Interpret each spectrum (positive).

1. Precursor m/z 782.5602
91.054,2|95.085,5 C7H11+|109.101,3|119.085,3|124.999,3|133.101,2|146.981,57 C2H5NaO4P+|184.073,100|203.179,4|341.304,21 C21H41O3+|467.252,3|577.517,27|578.521,3|599.499,37 C37H68NaO4+|600.503,5|627.533,21|641.549,4|723.492,10 C39H73NaO8P+
Annotation?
Ion formula C42H82NNaO8P+; adduct and structure open. Class: Glycerophospholipids. RT = 57.3 min

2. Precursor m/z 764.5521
91.054,5 C7H7+|93.069,6 C7H9+|95.085,6 C7H11+|105.069,4 C8H9+|107.085,4 C8H11+|109.101,3|119.085,6 C9H11+|121.101,5 C9H13+|131.085,4|133.101,5 C10H13+|135.116,3|147.117,3|184.073,12 C5H15NO4P+|185.077,4|186.077,3|203.179,3|280.299,10 C19H38N+|361.273,13 C23H37O3+|378.276,20 C19H41NO4P+|387.288,100 C25H39O3+|388.291,4|404.291,5 C21H43NO4P+
Annotation?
Ion formula C44H79NO7P+; adduct and structure open. Class: Glycerophospholipids. RT = 57.2 min

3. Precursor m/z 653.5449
91.054,85 C7H7+|93.069,54 C7H9+|95.085,100 C7H11+|97.101,24 C7H13+|105.069,56 C8H9+|107.085,32 C8H11+|109.101,56 C8H13+|117.069,52 C9H9+|119.085,56 C9H11+|121.101,26 C9H13+|123.116,25 C9H15+|129.069,18 C10H9+|131.085,73 C10H11+|133.101,34 C10H13+|135.116,18 C10H15+|143.085,18 C11H11+|145.101,40 C11H13+|147.116,19 C11H15+|157.101,14 C12H13+|159.116,26 C12H15+|173.132,14 C13H17+|653.548,14 precursor
What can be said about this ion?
Ion formula C43H73O4+; adduct and structure open. Class: Glycerolipids. RT = 57.1 min

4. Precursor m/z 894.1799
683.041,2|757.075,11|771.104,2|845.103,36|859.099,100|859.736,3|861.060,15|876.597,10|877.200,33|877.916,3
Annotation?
No confident match or formula. RT = 57.1 min

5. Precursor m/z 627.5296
91.054,19 C7H7+|93.069,12 C7H9+|95.085,31 C7H11+|97.101,10 C7H13+|105.069,17 C8H9+|107.085,8 C8H11+|109.101,18 C8H13+|111.116,6 C8H15+|117.069,8 C9H9+|119.085,24 C9H11+|121.101,9 C9H13+|123.116,10 C9H15+|131.085,8 C10H11+|133.101,19 C10H13+|147.116,9 C11H15+|161.132,6 C12H17+|171.116,6 C13H15+|203.179,20 C15H23+|267.268,6 C18H35O+|341.304,100 C21H41O3+|395.314,11 C24H43O4+|627.532,41 precursor
Annotation?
Ion C41H71O4+, likely [M+H-H2O]+ of C41H72O5; structure open. Class: Glycerolipids. RT = 56.7 min

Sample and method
Organism or sample type: Homo sapiens
Acquired on: LTQ Orbitrap Velos
Study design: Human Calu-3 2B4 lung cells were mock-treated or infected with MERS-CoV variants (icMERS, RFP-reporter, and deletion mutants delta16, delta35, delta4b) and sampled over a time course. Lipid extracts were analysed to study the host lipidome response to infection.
This injection: time: 7 hours; treatment: MERS-CoV delta4b mutant infection; material: Calu-3 2B4 cells; method: lipidomics, positive mode
Project: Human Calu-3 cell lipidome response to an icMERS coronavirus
